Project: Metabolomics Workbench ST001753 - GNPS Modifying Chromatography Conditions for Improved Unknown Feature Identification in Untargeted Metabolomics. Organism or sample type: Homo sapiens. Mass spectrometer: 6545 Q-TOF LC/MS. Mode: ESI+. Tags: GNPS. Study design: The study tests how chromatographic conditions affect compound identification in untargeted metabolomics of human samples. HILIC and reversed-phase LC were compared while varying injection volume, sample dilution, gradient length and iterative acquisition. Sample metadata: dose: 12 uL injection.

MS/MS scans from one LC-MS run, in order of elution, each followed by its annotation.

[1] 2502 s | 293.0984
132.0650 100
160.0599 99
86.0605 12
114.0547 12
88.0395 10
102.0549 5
C10H16N2O8, seen as [M+H]+. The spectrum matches EDTA, O=C(O)CN(CCN(CC(=O)O)CC(=O)O)CC(=O)O (MSI level 2).
Peak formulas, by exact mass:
  86.0605 C4H8NO+
  88.0395 C3H6NO2+
  102.0549 C4H8NO2+
  114.0547 C5H8NO2+
  132.0650 C5H10NO3+
  160.0599 C6H10NO4+

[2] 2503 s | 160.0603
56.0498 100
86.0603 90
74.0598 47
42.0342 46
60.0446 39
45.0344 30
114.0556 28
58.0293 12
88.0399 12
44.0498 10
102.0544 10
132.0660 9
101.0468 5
Composition C6H10NO4+; not identified further. Class: Carboxylic acids and derivatives. Confidence 0.99. Possibly an in-source product of 1.
Peak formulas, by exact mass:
  42.0342 C2H4N+
  44.0498 C2H6N+
  45.0344 C2H5O+
  56.0498 C3H6N+
  58.0293 C2H4NO+
  60.0446 C2H6NO+
  74.0598 C3H8NO+ (loss of C3H2O3)
  86.0603 C4H8NO+ (loss of C2H2O3)
  88.0399 C3H6NO2+ (loss of C3H4O2)
  102.0544 C4H8NO2+ (loss of C2H2O2)
  114.0556 C5H8NO2+ (loss of CH2O2)
  132.0660 C5H10NO3+ (loss of CO)

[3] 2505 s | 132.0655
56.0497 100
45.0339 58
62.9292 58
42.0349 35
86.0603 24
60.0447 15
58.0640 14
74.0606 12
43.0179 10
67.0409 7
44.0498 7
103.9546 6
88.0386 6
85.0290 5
Composition C5H10NO3+; not identified further. Confidence 0.95. Possibly an in-source product of 1.
Peak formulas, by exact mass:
  43.0179 C2H3O+ (loss of C3H7NO2)
  44.0498 C2H6N+ (loss of C3H4O3)
  45.0339 C2H5O+ (loss of C3H5NO2)
  56.0497 C3H6N+ (loss of C2H4O3)
  60.0447 C2H6NO+ (loss of C3H4O2)
  74.0606 C3H8NO+ (loss of C2H2O2)
  85.0290 C4H5O2+ (loss of CH5NO)
  86.0603 C4H8NO+ (loss of CH2O2)
  88.0386 C3H6NO2+ (loss of C2H4O)

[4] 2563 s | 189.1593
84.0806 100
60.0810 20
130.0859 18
Putatively Nepsilon,nepsilon,nepsilon-trimethyllysine (C9H20N2O2, [M+H]+): C[N+](C)(C)CCCCC(N)C(=O)[O-].
Peak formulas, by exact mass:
  60.0810 C3H10N+ protonated trimethylamine
  84.0806 C5H10N+
  130.0859 C6H12NO2+ (loss of C3H9N)

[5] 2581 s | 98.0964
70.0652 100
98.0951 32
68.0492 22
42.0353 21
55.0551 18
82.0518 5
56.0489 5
Composition C6H12N+; not identified further. Confidence 1.00.
Ranked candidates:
  10% 1-methylpiperidin-3-ol, CN1CCCC(O)C1 as [M+H-H2O]+
  5% 1-methyl-1-azoniabicyclo[3.1.0]hexane, C[N+]12CCCC1C2 as [M]+
  3% 1-ethyl-3,4-dihydro-2H-pyrrol-1-ium, CC[N+]1=CCCC1 as [M]+
  82% something else
Peak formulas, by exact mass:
  55.0551 C4H7+ (loss of C2H5N)
  56.0489 C3H6N+ (loss of C3H6)
  68.0492 C4H6N+ (loss of C2H6)
  70.0652 C4H8N+ (loss of C2H4)

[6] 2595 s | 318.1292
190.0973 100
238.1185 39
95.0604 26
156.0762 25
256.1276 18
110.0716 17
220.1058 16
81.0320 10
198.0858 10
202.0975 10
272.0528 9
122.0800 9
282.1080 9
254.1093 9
Ion C12H20N3O7+, likely [M+H]+ of C12H19N3O7; structure open. Class: Carboxylic acids and derivatives. Confidence 0.95.
Ranked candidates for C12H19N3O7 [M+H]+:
  19% <small>D</small>-Fructose-<small>L</small>-histidine, O=C(O)C(Cc1cnc[nH]1)NCC(=O)C(O)C(O)C(O)CO
  12% N-(1-Deoxy-1-fructosyl)histidine, O=C(O)C(Cc1c[nH]cn1)NCC1(O)OC(CO)C(O)C1O
  5% O=C(O)C(Cc1cnc[nH]1)NCC1(O)OCC(O)C(O)C1O
  64% something else
Peak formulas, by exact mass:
  95.0604 C5H7N2+
  110.0716 C5H8N3+
  156.0762 C6H10N3O2+
  190.0973 C10H12N3O+
  202.0975 C11H12N3O+
  238.1185 C11H16N3O3+ (loss of CH4O4)
  256.1276 C11H18N3O4+ (loss of CH2O3)
  282.1080 C12H16N3O5+ (loss of 2 H2O)

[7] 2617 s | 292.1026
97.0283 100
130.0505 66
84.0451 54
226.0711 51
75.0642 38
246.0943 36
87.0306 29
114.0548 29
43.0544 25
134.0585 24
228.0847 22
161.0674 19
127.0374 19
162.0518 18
Composition C11H18NO8+; not identified further. Confidence 0.96.
Peak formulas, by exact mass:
  43.0544 C3H7+
  84.0451 C4H6NO+
  97.0283 C5H5O2+
  114.0548 C5H8NO2+
  130.0505 C5H8NO3+
  226.0711 C10H12NO5+ (loss of CH6O3)

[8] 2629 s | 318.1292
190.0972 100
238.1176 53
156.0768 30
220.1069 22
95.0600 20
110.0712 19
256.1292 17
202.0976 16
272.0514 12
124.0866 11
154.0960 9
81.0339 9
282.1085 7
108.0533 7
Ion C12H20N3O7+, likely [M+H]+ of C12H19N3O7; structure open. Confidence 0.97.
Ranked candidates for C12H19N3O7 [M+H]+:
  20% <small>D</small>-Fructose-<small>L</small>-histidine, O=C(O)C(Cc1cnc[nH]1)NCC(=O)C(O)C(O)C(O)CO
  12% N-(1-Deoxy-1-fructosyl)histidine, O=C(O)C(Cc1c[nH]cn1)NCC1(O)OC(CO)C(O)C1O
  5% O=C(O)C(Cc1cnc[nH]1)NCC1(O)OCC(O)C(O)C1O
  63% something else
Peak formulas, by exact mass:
  81.0339 C5H5O+
  95.0600 C5H7N2+
  110.0712 C5H8N3+
  124.0866 C6H10N3+
  156.0768 C6H10N3O2+
  190.0972 C10H12N3O+
  202.0976 C11H12N3O+
  220.1069 C11H14N3O2+ (loss of CH6O5)
  238.1176 C11H16N3O3+ (loss of CH4O4)
  256.1292 C11H18N3O4+ (loss of CH2O3)
  282.1085 C12H16N3O5+ (loss of 2 H2O)

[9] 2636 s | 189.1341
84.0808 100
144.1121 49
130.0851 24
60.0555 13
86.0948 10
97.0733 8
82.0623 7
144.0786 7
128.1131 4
[M+H]+ of Homoarginine (C7H16N4O2); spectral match. N=C(N)NCCCCC(N)C(=O)O.
Peak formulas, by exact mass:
  84.0808 C5H10N+
  144.1121 C6H14N3O+ (loss of CH3NO)

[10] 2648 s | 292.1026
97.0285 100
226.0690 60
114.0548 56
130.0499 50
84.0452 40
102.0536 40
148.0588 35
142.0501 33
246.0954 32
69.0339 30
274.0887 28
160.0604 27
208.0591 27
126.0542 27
Composition C11H18NO8+; not identified further. Confidence 1.00.
Peak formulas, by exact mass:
  69.0339 C4H5O+
  84.0452 C4H6NO+
  97.0285 C5H5O2+
  114.0548 C5H8NO2+
  126.0542 C6H8NO2+
  130.0499 C5H8NO3+
  142.0501 C6H8NO3+
  160.0604 C6H10NO4+
  208.0591 C10H10NO4+ (loss of CH8O4)

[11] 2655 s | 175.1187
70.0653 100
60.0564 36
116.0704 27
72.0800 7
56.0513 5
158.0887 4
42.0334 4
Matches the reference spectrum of Arginine. Formula C6H14N4O2, ion [M+H]+, structure N=C(N)NCCCC(N)C(=O)O.
Peak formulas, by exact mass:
  70.0653 C4H8N+
  72.0800 C4H10N+
  116.0704 C5H10NO2+ (loss of CH5N3)

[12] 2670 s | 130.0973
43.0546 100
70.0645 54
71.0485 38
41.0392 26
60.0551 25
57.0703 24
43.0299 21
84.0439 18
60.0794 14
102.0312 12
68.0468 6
Ion C5H12N3O+, likely [M+H]+ of C5H11N3O; structure open. Confidence 0.91.
Ranked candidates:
  34% 4-guanidinobutanal, N=C(N)NCCCC=O as [M+H]+
  11% 1-(diaminomethylidene)pyrrolidin-1-ium-2-ol, NC(N)=[N+]1CCCC1O as [M+H]+
  55% something else
Peak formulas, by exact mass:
  41.0392 C3H5+ (loss of C2H7N3O)
  43.0546 C3H7+ (loss of C2H5N3O)
  57.0703 C4H9+ (loss of CH3N3O)
  70.0645 C4H8N+ (loss of CH4N2O)
  71.0485 C4H7O+ (loss of CH5N3)
  84.0439 C4H6NO+ (loss of CH6N2)

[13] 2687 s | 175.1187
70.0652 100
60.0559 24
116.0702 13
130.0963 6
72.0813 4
[M+H]+, C6H14N4O2, N(CCCC(N)C(=O)O)C(=N)N, Arginine [level 2].
Peak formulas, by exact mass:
  70.0652 C4H8N+
  72.0813 C4H10N+
  116.0702 C5H10NO2+ (loss of CH5N3)

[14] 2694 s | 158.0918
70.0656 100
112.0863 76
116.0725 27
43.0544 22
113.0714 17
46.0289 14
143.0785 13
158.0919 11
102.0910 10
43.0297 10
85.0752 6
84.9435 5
Ion C6H12N3O2+, likely [M+H]+ of C6H11N3O2; structure open. Confidence 0.94.
Peak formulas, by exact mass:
  43.0544 C3H7+
  46.0289 CH4NO+
  70.0656 C4H8N+ (loss of C2H4N2O2)
  85.0752 C4H9N2+ (loss of C2H3NO2)
  102.0910 C5H12NO+ (loss of CN2O)
  112.0863 C5H10N3+ (loss of CH2O2)
  113.0714 C5H9N2O+ (loss of CH3NO)
  158.0919 precursor

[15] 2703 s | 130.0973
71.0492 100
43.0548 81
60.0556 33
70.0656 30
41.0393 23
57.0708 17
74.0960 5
Ion C5H12N3O+, likely [M+H]+ of C5H11N3O; structure open. Confidence 0.91.
Ranked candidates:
  34% 4-guanidinobutanal, N=C(N)NCCCC=O as [M+H]+
  11% 1-(diaminomethylidene)pyrrolidin-1-ium-2-ol, NC(N)=[N+]1CCCC1O as [M+H]+
  55% something else
Peak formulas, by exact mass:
  41.0393 C3H5+ (loss of C2H7N3O)
  43.0548 C3H7+ (loss of C2H5N3O)
  57.0708 C4H9+ (loss of CH3N3O)
  70.0656 C4H8N+ (loss of CH4N2O)
  71.0492 C4H7O+ (loss of CH5N3)
  74.0960 C4H12N+ (loss of CN2O)

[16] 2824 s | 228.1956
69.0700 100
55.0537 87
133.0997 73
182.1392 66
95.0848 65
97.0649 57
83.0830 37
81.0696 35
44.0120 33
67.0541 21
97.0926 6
Composition C13H26NO2+; not identified further. Confidence 0.97.
Peak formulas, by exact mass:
  55.0537 C4H7+
  67.0541 C5H7+
  69.0700 C5H9+
  81.0696 C6H9+
  95.0848 C7H11+
  97.0649 C6H9O+

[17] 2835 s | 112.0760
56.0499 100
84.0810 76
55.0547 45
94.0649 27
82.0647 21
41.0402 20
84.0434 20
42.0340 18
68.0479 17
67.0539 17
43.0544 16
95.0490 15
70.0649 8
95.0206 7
Composition C6H10NO+; not identified further. Confidence 1.00.
Peak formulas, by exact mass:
  42.0340 C2H4N+ (loss of C4H6O)
  43.0544 C3H7+ (loss of C3H3NO)
  55.0547 C4H7+ (loss of C2H3NO)
  56.0499 C3H6N+ (loss of C3H4O)
  67.0539 C5H7+ (loss of CH3NO)
  70.0649 C4H8N+ (loss of C2H2O)
  82.0647 C5H8N+ (loss of CH2O)
  84.0434 C4H6NO+ (loss of C2H4)
  84.0810 C5H10N+ (loss of CO)
  94.0649 C6H8N+ (loss of H2O)
  95.0490 C6H7O+ (loss of NH3)

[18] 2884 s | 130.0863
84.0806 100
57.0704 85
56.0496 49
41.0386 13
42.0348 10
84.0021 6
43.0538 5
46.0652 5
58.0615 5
Ion C6H12NO2+, likely [M+H]+ of C6H11NO2; structure open. Confidence 0.94.
Peak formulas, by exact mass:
  41.0386 C3H5+ (loss of C3H7NO2)
  42.0348 C2H4N+ (loss of C4H8O2)
  43.0538 C3H7+ (loss of C3H5NO2)
  46.0652 C2H8N+ (loss of C4H4O2)
  56.0496 C3H6N+ (loss of C3H6O2)
  57.0704 C4H9+ (loss of C2H3NO2)
  84.0806 C5H10N+ (loss of CH2O2)

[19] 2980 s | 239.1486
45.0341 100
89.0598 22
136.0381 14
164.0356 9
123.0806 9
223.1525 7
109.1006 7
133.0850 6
Ion C10H23O6+, likely [M+H]+ of C10H22O6; structure open. Confidence 0.94.
Ranked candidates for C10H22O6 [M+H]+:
  49% pentaethylene glycol, OCCOCCOCCOCCOCCO
  51% something else
Peak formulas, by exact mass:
  45.0341 C2H5O+
  89.0598 C4H9O2+
  109.1006 C8H13+
  123.0806 C8H11O+
  133.0850 C6H13O3+

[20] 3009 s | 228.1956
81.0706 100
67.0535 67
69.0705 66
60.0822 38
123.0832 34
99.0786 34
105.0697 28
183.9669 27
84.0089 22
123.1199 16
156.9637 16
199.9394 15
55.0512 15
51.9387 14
Composition C13H26NO2+; not identified further. Confidence 0.96.
Peak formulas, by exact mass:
  67.0535 C5H7+
  69.0705 C5H9+
  81.0706 C6H9+
  105.0697 C8H9+

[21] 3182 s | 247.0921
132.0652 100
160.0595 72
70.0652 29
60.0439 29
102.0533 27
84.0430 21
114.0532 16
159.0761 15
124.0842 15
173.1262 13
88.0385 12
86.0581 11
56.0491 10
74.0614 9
Composition C9H15N2O6+; not identified further. Confidence 1.00.
Ranked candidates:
  17% O=C(O)CN(CO)CCN(CC(=O)O)CC(=O)O as [M+H-H2O]+
  6% C=[N+](CCN(CC(=O)O)CC(=O)O)CC(=O)O as [M]+
  77% something else
Peak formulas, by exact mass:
  56.0491 C3H6N+
  60.0439 C2H6NO+
  70.0652 C4H8N+
  88.0385 C3H6NO2+
  132.0652 C5H10NO3+
  159.0761 C6H11N2O3+ (loss of C3H4O3)
  160.0595 C6H10NO4+ (loss of C3H5NO2)

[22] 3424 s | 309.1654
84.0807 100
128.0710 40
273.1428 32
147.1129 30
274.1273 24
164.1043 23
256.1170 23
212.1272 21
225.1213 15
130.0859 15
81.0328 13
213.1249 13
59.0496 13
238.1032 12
Ion C12H25N2O7+, likely [M+H]+ of C12H24N2O7; structure open. Confidence 0.97.
Ranked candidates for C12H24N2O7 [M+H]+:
  27% fructosyl-lysine, NC(CCCCNCC(=O)C(O)C(O)C(O)CO)C(=O)O
  6% NCCCCC(NCC1(O)OC(CO)C(O)C1O)C(=O)O
  4% NC(CCCCNC1(CO)OC(CO)C(O)C1O)C(=O)O
  4% NC(CCCCNCC1(O)OCC(O)C(O)C1O)C(=O)O
  3% NCCCCC(NCC(=O)C(O)C(O)C(O)CO)C(=O)O
  56% something else
Peak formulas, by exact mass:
  59.0496 C3H7O+
  81.0328 C5H5O+
  84.0807 C5H10N+
  128.0710 C6H10NO2+
  130.0859 C6H12NO2+
  147.1129 C6H15N2O2+
  212.1272 C11H18NO3+ (loss of CH7NO4)
  256.1170 C12H18NO5+ (loss of 2 H2O + NH3)
  273.1428 C12H21N2O5+ (loss of 2 H2O)
  274.1273 C12H20NO6+ (loss of H2O + NH3)

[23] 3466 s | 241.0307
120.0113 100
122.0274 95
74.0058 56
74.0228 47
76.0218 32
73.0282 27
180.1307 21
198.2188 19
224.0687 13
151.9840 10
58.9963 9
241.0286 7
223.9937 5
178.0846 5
Level 3: C6H12N2O4S2 | [M+H]+ | Cystine or isomer | C(N)(CSSCC(N)C(=O)O)C(=O)O.
Peak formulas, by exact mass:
  73.0282 C3H5O2+
  74.0058 C2H4NS+
  74.0228 C2H4NO2+
  76.0218 C2H6NS+
  120.0113 C3H6NO2S+
  122.0274 C3H8NO2S+
  151.9840 C3H6NO2S2+ (loss of C3H7NO2)
  241.0286 precursor

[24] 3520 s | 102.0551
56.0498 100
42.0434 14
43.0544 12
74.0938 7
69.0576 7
Composition C4H8NO2+; not identified further. Possibly formed in the source. Confidence 1.00.
Peak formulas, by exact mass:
  43.0544 C3H7+ (loss of CHNO2)
  56.0498 C3H6N+ (loss of CH2O2)

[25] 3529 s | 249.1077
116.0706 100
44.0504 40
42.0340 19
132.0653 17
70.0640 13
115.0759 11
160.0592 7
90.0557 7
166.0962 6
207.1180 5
Ion C9H17N2O6+, likely [M+H]+ of C9H16N2O6; structure open. Confidence 0.94.
Ranked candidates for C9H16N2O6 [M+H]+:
  38% 2-[2-[bis(carboxymethyl)amino]ethyl-methylamino]acetic acid, CN(CCN(CC(=O)O)CC(=O)O)CC(=O)O
  3% CC(NCCN(CC(=O)O)CC(=O)O)C(=O)O (in silico)
  59% something else
Peak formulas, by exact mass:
  42.0340 C2H4N+
  44.0504 C2H6N+
  90.0557 C3H8NO2+
  115.0759 C6H11O2+
  116.0706 C5H10NO2+
  132.0653 C5H10NO3+

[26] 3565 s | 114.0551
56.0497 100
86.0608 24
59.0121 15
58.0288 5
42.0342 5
Composition C5H8NO2+; not identified further. Confidence 0.91.
Peak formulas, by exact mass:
  42.0342 C2H4N+ (loss of C3H4O2)
  56.0497 C3H6N+ (loss of C2H2O2)
  58.0288 C2H4NO+ (loss of C3H4O)
  59.0121 C2H3O2+ (loss of C3H5N)
  86.0608 C4H8NO+ (loss of CO)

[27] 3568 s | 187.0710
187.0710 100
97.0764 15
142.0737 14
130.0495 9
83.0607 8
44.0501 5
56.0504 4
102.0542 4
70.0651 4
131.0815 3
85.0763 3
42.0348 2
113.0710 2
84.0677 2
Composition C7H11N2O4+; not identified further. Confidence 0.99.
Peak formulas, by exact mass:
  42.0348 C2H4N+
  44.0501 C2H6N+
  56.0504 C3H6N+
  70.0651 C4H8N+
  83.0607 C4H7N2+
  85.0763 C4H9N2+
  97.0764 C5H9N2+ (loss of C2H2O4)
  102.0542 C4H8NO2+ (loss of C3H3NO2)
  113.0710 C5H9N2O+ (loss of C2H2O3)
  130.0495 C5H8NO3+ (loss of C2H3NO)
  131.0815 C5H11N2O2+ (loss of C2O2)
  187.0710 precursor

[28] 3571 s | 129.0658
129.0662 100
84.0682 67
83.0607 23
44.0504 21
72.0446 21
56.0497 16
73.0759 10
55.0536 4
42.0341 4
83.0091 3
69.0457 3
Ion C5H9N2O2+, likely [M+H]+ of C5H8N2O2; structure open. Class: Carboxylic acids and derivatives. Confidence 0.96.
Ranked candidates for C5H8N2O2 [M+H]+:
  13% 2-(4,5-dihydroimidazol-1-yl)acetic acid, O=C(O)CN1C=NCC1 (in silico)
  5% 1,2,3,6-tetrahydropyrazine-5-carboxylic acid, O=C(O)C1=NCCNC1
  4% 3-methyl-4,5-dihydroimidazole-4-carboxylic acid, CN1C=NCC1C(=O)O
  4% 1-methyl-4,5-dihydroimidazole-4-carboxylic acid, CN1C=NC(C(=O)O)C1
  74% something else
Peak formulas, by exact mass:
  42.0341 C2H4N+ (loss of C3H5NO2)
  55.0536 C4H7+ (loss of CH2N2O2)
  56.0497 C3H6N+ (loss of C2H3NO2)
  72.0446 C3H6NO+ (loss of C2H3NO)
  73.0759 C3H9N2+ (loss of C2O2)
  83.0607 C4H7N2+ (loss of CH2O2)
  129.0662 precursor

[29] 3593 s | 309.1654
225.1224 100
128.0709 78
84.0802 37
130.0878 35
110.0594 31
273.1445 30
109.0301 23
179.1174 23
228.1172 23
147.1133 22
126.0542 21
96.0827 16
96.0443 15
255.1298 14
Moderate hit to fructosyl-lysine, NC(CCCCNCC(=O)C(O)C(O)C(O)CO)C(=O)O; C12H24N2O7 as [M+H]+. The formula is firmer than the structure.
Peak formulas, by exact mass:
  84.0802 C5H10N+
  96.0443 C5H6NO+
  110.0594 C6H8NO+
  126.0542 C6H8NO2+
  128.0709 C6H10NO2+
  147.1133 C6H15N2O2+
  225.1224 C11H17N2O3+ (loss of CH8O4)
  273.1445 C12H21N2O5+ (loss of 2 H2O)

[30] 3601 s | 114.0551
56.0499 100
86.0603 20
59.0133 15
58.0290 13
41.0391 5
Composition C5H8NO2+; not identified further. Confidence 0.91.
Peak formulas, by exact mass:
  41.0391 C3H5+ (loss of C2H3NO2)
  56.0499 C3H6N+ (loss of C2H2O2)
  58.0290 C2H4NO+ (loss of C3H4O)
  59.0133 C2H3O2+ (loss of C3H5N)
  86.0603 C4H8NO+ (loss of CO)

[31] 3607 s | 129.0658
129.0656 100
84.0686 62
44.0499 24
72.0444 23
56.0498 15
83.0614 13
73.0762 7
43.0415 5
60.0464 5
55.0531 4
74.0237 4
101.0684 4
Ion C5H9N2O2+, likely [M+H]+ of C5H8N2O2; structure open. Class: Carboxylic acids and derivatives. Confidence 0.95.
Ranked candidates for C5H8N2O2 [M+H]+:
  13% 2-(4,5-dihydroimidazol-1-yl)acetic acid, O=C(O)CN1C=NCC1 (in silico)
  5% 1,2,3,6-tetrahydropyrazine-5-carboxylic acid, O=C(O)C1=NCCNC1
  4% 3-methyl-4,5-dihydroimidazole-4-carboxylic acid, CN1C=NCC1C(=O)O
  4% 1-methyl-4,5-dihydroimidazole-4-carboxylic acid, CN1C=NC(C(=O)O)C1
  74% something else
Peak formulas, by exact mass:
  44.0499 C2H6N+ (loss of C3H3NO2)
  56.0498 C3H6N+ (loss of C2H3NO2)
  72.0444 C3H6NO+ (loss of C2H3NO)
  73.0762 C3H9N2+ (loss of C2O2)
  74.0237 C2H4NO2+ (loss of C3H5N)
  129.0656 precursor

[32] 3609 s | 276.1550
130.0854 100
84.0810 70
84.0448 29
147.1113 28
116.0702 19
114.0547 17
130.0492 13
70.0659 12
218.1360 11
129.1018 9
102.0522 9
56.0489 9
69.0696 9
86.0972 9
C11H21N3O5, [M+H]+: NC(CCCCNC(=O)CCC(N)C(=O)O)C(=O)O or an isomer (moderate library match).
Peak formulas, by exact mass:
  56.0489 C3H6N+
  70.0659 C4H8N+
  84.0448 C4H6NO+
  84.0810 C5H10N+
  129.1018 C6H13N2O+
  130.0492 C5H8NO3+
  130.0854 C6H12NO2+

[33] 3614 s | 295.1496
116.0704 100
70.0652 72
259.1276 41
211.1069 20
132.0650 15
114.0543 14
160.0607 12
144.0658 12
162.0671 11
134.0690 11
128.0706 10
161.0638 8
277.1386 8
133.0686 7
Ion C11H23N2O7+, likely [M+H]+ of C11H22N2O7; structure open. Confidence 0.97.
Ranked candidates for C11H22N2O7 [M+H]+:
  15% NCCCC(NCC(=O)C(O)C(O)C(O)CO)C(=O)O
  12% NC(CCCNCC(=O)C(O)C(O)C(O)CO)C(=O)O (in silico)
  4% NC(CCCNCC1(O)OCC(O)C(O)C1O)C(=O)O
  69% something else
Peak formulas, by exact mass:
  70.0652 C4H8N+
  114.0543 C5H8NO2+
  116.0704 C5H10NO2+
  128.0706 C6H10NO2+
  132.0650 C5H10NO3+
  144.0658 C6H10NO3+
  160.0607 C6H10NO4+
  162.0671 C10H10O2+•
  211.1069 C10H15N2O3+ (loss of CH8O4)
  259.1276 C11H19N2O5+ (loss of 2 H2O)
  277.1386 C11H21N2O6+ (loss of H2O)
